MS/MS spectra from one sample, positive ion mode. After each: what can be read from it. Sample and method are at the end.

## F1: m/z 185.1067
80.049 999 C5H6N+
53.038 876 C4H5+
63.023 597 C5H3+
66.046 536
51.024 490 C4H3+
92.049 353 C6H6N+ loss of C6H7N
139.052 309 C11H7+ loss of CH6N2
64.029 277
93.057 242
107.060 233 C6H7N2+ loss of C6H6
Assignment: Ion C12H13N2+, likely [M+H]+ of C12H12N2; structure open. RT 1.8 min.

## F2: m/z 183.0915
77.039 999 C6H5+
113.037 425 C9H5+ loss of C3H6N2
51.023 388 C4H3+
88.018 367
89.037 351 C7H5+ loss of C5H6N2
63.023 340 C5H3+
78.040 315
75.024 280
101.040 251
65.038 236 C5H5+
Assignment: Ion C12H11N2+, likely [M+H]+ of C12H10N2; structure open. RT 1.7 min.

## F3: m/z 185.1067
80.048 999 C5H6N+
51.023 881 C4H3+
65.039 397 C5H5+
63.022 364 C5H3+
66.047 340
53.039 303 C4H5+
107.061 267 C6H7N2+ loss of C6H6
141.051 186
78.033 181 C5H4N+
92.046 172
Assignment: Ion C12H13N2+, likely [M+H]+ of C12H12N2; structure open. RT 1.8 min.
Structure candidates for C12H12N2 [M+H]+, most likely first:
- N-Phenyl-1,4-benzenediamine, Nc1ccc(Nc2ccccc2)cc1, p=13%
- 2-N-phenylbenzene-1,2-diamine, Nc1ccccc1Nc1ccccc1, p=7%
- none of these, p=80%

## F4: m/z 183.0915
77.039 999 C6H5+
139.052 910
63.023 789 C5H3+
51.022 740 C4H3+
89.038 600 C7H5+ loss of C5H6N2
140.052 436
127.053 411 C10H7+ loss of C2H4N2
52.030 406
87.020 345
65.037 314 C5H5+
Assignment: Ion C12H11N2+, likely [M+H]+ of C12H10N2; structure open. RT 1.7 min.
Structure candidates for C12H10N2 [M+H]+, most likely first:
- 5,10-dihydrophenazine, c1ccc2c(c1)Nc1ccccc1N2, p=7%
- 9H-carbazol-3-amine, Nc1ccc2[nH]c3ccccc3c2c1, p=5%
- none of these, p=88%

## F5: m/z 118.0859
58.064 999 C3H8N+ loss of C2H4O2
55.935 168
57.930 110
56.048 55
Assignment: Composition C5H12NO2+; not identified further. RT 0.8 min.

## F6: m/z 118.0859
58.065 999 C3H8N+ loss of C2H4O2
55.933 268
56.049 121 C3H6N+ loss of C2H6O2
51.937 48
Assignment: Composition C5H12NO2+; not identified further. RT 0.7 min.

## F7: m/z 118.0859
58.065 999 C3H8N+ loss of C2H4O2
50.014 319
64.024 303
64.927 199
61.007 35
Assignment: Composition C5H12NO2+; not identified further. RT 1.3 min.

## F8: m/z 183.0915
63.023 999 C5H3+
51.022 842 C4H3+
77.038 841 C6H5+
89.037 774 C7H5+ loss of C5H6N2
78.044 617
102.044 525
139.053 427 C11H7+ loss of CH4N2
80.050 383 C5H6N+
127.050 377
53.037 368 C4H5+
Assignment: Ion C12H11N2+, likely [M+H]+ of C12H10N2; structure open. RT 1.7 min.
Structure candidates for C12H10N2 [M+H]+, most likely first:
- 5,10-dihydrophenazine, c1ccc2c(c1)Nc1ccccc1N2, p=7%
- 9H-carbazol-3-amine, Nc1ccc2[nH]c3ccccc3c2c1, p=5%
- none of these, p=88%

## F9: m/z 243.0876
77.038 999 C6H5+
91.055 366 C7H7+
65.038 255 C5H5+
89.039 173 C7H5+
51.022 141 C4H3+
103.052 126 C8H7+
78.043 107
63.019 99
102.041 98
116.048 75 C8H6N+
Assignment: C12H10N4O2, [M+H]+: lumichrome or an isomer (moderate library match). Cc1cc2nc3[nH]c(=O)[nH]c(=O)c3nc2cc1C. RT 1.3 min.

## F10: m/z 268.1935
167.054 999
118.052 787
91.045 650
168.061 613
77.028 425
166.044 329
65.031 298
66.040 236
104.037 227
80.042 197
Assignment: Unknown. RT 1.9 min.

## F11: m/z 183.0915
51.023 999 C4H3+
63.022 533 C5H3+
77.038 383 C6H5+
154.063 382
113.038 376 C9H5+ loss of C3H6N2
50.016 339
128.054 318
89.019 312
89.038 275 C7H5+ loss of C5H6N2
139.053 251 C11H7+ loss of CH4N2
Assignment: Ion C12H11N2+, likely [M+H]+ of C12H10N2; structure open. RT 1.7 min.
Structure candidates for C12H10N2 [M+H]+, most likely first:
- 5,10-dihydrophenazine, c1ccc2c(c1)Nc1ccccc1N2, p=15%
- none of these, p=85%

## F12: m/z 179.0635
65.038 999 C5H5+
108.003 897
68.980 725 C3HS+
94.995 532 C5H3S+ loss of C4H8N2
63.022 379 C5H3+
55.053 361 C4H7+
53.038 302 C4H5+
78.034 260 C5H4N+
90.030 239
60.986 204
Assignment: Ion C9H11N2S+, likely [M+H]+ of C9H10N2S; structure open. RT 1.3 min.

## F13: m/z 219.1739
91.054 999 C7H7+
115.055 860 C9H7+
77.038 815 C6H5+
65.038 769 C5H5+
51.022 461 C4H3+
116.058 403
78.043 306
105.069 305 C8H9+
55.018 304 C3H3O+
128.064 280
Assignment: Composition C15H23O+; not identified further. RT 1.7 min.

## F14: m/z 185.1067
80.049 999 C5H6N+
81.054 622
53.038 548 C4H5+
89.037 484 C7H5+ loss of C5H8N2
65.039 477 C5H5+
51.023 449 C4H3+
92.049 388 C6H6N+ loss of C6H7N
66.046 365
77.039 293 C6H5+
54.033 227 C3H4N+
Assignment: Ion C12H13N2+, likely [M+H]+ of C12H12N2; structure open. RT 1.8 min.

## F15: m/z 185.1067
80.048 999 C5H6N+
53.038 527 C4H5+
51.022 459 C4H3+
66.045 436
140.052 412
65.038 382 C5H5+
139.055 239 C11H7+ loss of CH6N2
108.062 234
113.038 201 C9H5+ loss of C3H8N2
93.059 196
Assignment: Ion C12H13N2+, likely [M+H]+ of C12H12N2; structure open. RT 1.8 min.

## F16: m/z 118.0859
58.065 999 C3H8N+ loss of C2H4O2
56.048 535 C3H6N+ loss of C2H6O2
62.016 450
51.022 426 C4H3+ loss of CH9NO2
89.036 391
74.013 385
63.022 259
90.041 154
62.928 141
50.017 31
Assignment: Composition C5H12NO2+; not identified further. RT 1.4 min.

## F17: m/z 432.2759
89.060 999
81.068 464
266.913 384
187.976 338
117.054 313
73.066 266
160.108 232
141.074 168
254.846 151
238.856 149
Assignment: No annotation. RT 1.0 min.

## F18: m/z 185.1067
51.022 999 C4H3+
80.049 694 C5H6N+
53.039 578 C4H5+
65.038 568 C5H5+
63.024 417 C5H3+
139.052 408 C11H7+ loss of CH6N2
66.046 288
54.034 287 C3H4N+
77.037 280 C6H5+
113.036 256
Assignment: Ion C12H13N2+, likely [M+H]+ of C12H12N2; structure open. RT 1.8 min.

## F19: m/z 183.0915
77.039 999 C6H5+
53.038 855 C4H5+
63.023 771 C5H3+
80.049 699 C5H6N+
51.022 605 C4H3+
89.037 598 C7H5+ loss of C5H6N2
115.053 449 C9H7+ loss of C3H4N2
62.017 428
101.038 418 C8H5+ loss of C4H6N2
127.054 412 C10H7+ loss of C2H4N2
Assignment: Ion C12H11N2+, likely [M+H]+ of C12H10N2; structure open. RT 1.7 min.
Structure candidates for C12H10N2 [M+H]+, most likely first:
- 5,10-dihydrophenazine, c1ccc2c(c1)Nc1ccccc1N2, p=15%
- none of these, p=85%

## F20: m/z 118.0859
58.064 999 C3H8N+ loss of C2H4O2
50.015 433
51.022 415 C4H3+ loss of CH9NO2
52.031 194
90.904 68
62.081 43
Assignment: Composition C5H12NO2+; not identified further. RT 1.4 min.

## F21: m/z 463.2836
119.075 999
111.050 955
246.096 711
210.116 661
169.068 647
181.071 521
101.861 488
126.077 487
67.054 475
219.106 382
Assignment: No annotation. RT 1.4 min.

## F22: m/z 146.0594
51.023 999 C4H3+ loss of C5H5NO
50.015 309
89.035 146
90.044 121
75.023 120
64.030 98
76.025 74
65.036 58
60.985 49
63.023 43 C5H3+ loss of C4H5NO
Assignment: Composition C9H8NO+; not identified further. RT 1.1 min.

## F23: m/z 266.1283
65.038 999 C5H5+
92.048 561 C6H6N+
77.037 522 C6H5+
51.023 481 C4H3+
78.042 94
115.051 70
167.074 65
127.054 49 C10H7+
106.065 39
206.085 34
Assignment: Ion C16H16N3O+, likely [M+H]+ of C16H15N3O; structure open. RT 1.2 min.

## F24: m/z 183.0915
63.022 999 C5H3+
77.038 807 C6H5+
114.040 580
113.037 577 C9H5+ loss of C3H6N2
51.023 526 C4H3+
88.030 514
53.038 493 C4H5+
127.053 418 C10H7+ loss of C2H4N2
140.050 384 C10H6N+ loss of C2H5N
89.038 375 C7H5+ loss of C5H6N2
Assignment: Ion C12H11N2+, likely [M+H]+ of C12H10N2; structure open. RT 1.7 min.
Structure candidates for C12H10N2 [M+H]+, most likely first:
- 5,10-dihydrophenazine, c1ccc2c(c1)Nc1ccccc1N2, p=7%
- 9H-carbazol-3-amine, Nc1ccc2[nH]c3ccccc3c2c1, p=5%
- none of these, p=88%

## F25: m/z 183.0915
77.038 999 C6H5+
63.023 852 C5H3+
89.039 471 C7H5+ loss of C5H6N2
51.023 455 C4H3+
113.038 412 C9H5+ loss of C3H6N2
139.053 407 C11H7+ loss of CH4N2
101.040 288
75.022 278
127.055 276 C10H7+ loss of C2H4N2
74.013 255
Assignment: Ion C12H11N2+, likely [M+H]+ of C12H10N2; structure open. RT 1.7 min.
Structure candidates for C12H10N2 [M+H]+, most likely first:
- 5,10-dihydrophenazine, c1ccc2c(c1)Nc1ccccc1N2, p=7%
- 9H-carbazol-3-amine, Nc1ccc2[nH]c3ccccc3c2c1, p=5%
- none of these, p=88%

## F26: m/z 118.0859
58.064 999 C3H8N+ loss of C2H4O2
72.939 287
56.046 173
62.983 53
Assignment: Composition C5H12NO2+; not identified further. RT 0.3 min.

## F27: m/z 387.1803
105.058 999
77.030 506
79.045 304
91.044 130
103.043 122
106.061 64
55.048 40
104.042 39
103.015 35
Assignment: Not annotated. RT 1.9 min.

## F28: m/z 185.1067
80.049 999 C5H6N+
66.045 995
53.038 969 C4H5+
51.023 712 C4H3+
65.038 708 C5H5+
107.058 484
54.034 410 C3H4N+
89.037 387 C7H5+ loss of C5H8N2
139.053 385 C11H7+ loss of CH6N2
63.022 353 C5H3+
Assignment: Ion C12H13N2+, likely [M+H]+ of C12H12N2; structure open. RT 1.8 min.

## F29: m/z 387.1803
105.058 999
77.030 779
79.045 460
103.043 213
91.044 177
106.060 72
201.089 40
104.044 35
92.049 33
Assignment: Not annotated. RT 1.9 min.

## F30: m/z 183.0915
89.038 999 C7H5+ loss of C5H6N2
77.039 790 C6H5+
63.022 673 C5H3+
50.013 414
127.053 401 C10H7+ loss of C2H4N2
101.037 378 C8H5+ loss of C4H6N2
139.052 348
113.039 334 C9H5+ loss of C3H6N2
88.029 304
102.046 267
Assignment: Ion C12H11N2+, likely [M+H]+ of C12H10N2; structure open. RT 1.7 min.

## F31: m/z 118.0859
58.065 999 C3H8N+ loss of C2H4O2
57.059 273
56.048 204 C3H6N+ loss of C2H6O2
55.934 197
56.934 115
Assignment: Composition C5H12NO2+; not identified further. RT 0.8 min.

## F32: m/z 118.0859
58.064 999 C3H8N+ loss of C2H4O2
55.932 131
71.927 119
59.069 47
59.929 45
56.936 44
Assignment: Composition C5H12NO2+; not identified further. RT 0.1 min.

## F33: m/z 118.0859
58.065 999 C3H8N+ loss of C2H4O2
56.051 319 C3H6N+ loss of C2H6O2
53.938 260
55.933 243
63.926 77
Assignment: Composition C5H12NO2+; not identified further. RT 0.1 min.

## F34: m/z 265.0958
140.049 999 C10H6N+
205.075 658 C14H9N2+ loss of C2H4O2
151.053 448 C12H7+
178.062 346
114.038 312
166.065 266 C12H8N+ loss of C4H5NO2
218.079 244
179.067 226
168.068 190
219.091 183 C15H11N2+ loss of CH2O2
Assignment: Ion C16H13N2O2+, likely [M+H]+ of C16H12N2O2; structure open. RT 1.3 min.
Structure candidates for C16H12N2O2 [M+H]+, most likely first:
- Perlolyrine, OCc1ccc(-c2nccc3c2[nH]c2ccccc23)o1, p=21%
- 2-(1H-indolizino[8,7-b]indol-2-yl)acetic acid, O=C(O)CC1=Cn2ccc3c4ccccc4nc-3c2C1, p=7%
- [2-(9H-pyrido[3,4-b]indol-1-yl)furan-3-yl]methanol, OCc1ccoc1-c1nccc2c1[nH]c1ccccc12, p=3%
- none of these, p=69%

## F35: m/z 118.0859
58.064 999 C3H8N+ loss of C2H4O2
56.050 325 C3H6N+ loss of C2H6O2
51.022 274 C4H3+ loss of CH9NO2
62.927 222
72.936 220
62.015 40
Assignment: Composition C5H12NO2+; not identified further. RT 1.3 min.

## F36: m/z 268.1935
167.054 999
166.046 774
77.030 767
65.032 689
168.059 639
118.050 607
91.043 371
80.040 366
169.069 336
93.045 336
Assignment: Unknown. RT 1.9 min.

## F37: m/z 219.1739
77.039 999 C6H5+
79.052 765 C6H7+
65.037 431 C5H5+
91.055 426 C7H7+
115.054 375 C9H7+
129.068 354
103.053 331 C8H7+
128.060 304
80.050 268
78.040 217
Assignment: Composition C15H23O+; not identified further. RT 1.8 min.

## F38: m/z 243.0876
77.038 999 C6H5+ phenyl
65.037 186 C5H5+
62.017 182
91.054 161 C7H7+
58.064 158
103.052 148
75.021 135
81.050 134
116.048 117 C8H6N+
184.047 111
Assignment: Best structure, with high confidence: lumichrome, Cc1cc2nc3[nH]c(=O)[nH]c(=O)c3nc2cc1C (C12H10N4O2, [M+H]+). RT 1.3 min.
Structure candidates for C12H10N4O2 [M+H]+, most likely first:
- lumichrome, Cc1cc2nc3[nH]c(=O)[nH]c(=O)c3nc2cc1C, p=91%
- none of these, p=9%

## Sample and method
Species: Antarctic bacteria
Acquired on: Agilent QTOF
Study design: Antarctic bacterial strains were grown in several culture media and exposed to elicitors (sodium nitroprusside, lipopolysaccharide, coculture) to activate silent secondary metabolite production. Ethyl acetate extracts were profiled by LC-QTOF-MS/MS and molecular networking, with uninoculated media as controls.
Sample metadata: medium: ISP4
Title: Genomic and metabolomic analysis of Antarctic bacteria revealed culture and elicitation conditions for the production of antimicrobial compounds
Keywords: Metabolome, Antarctic, Bacteria
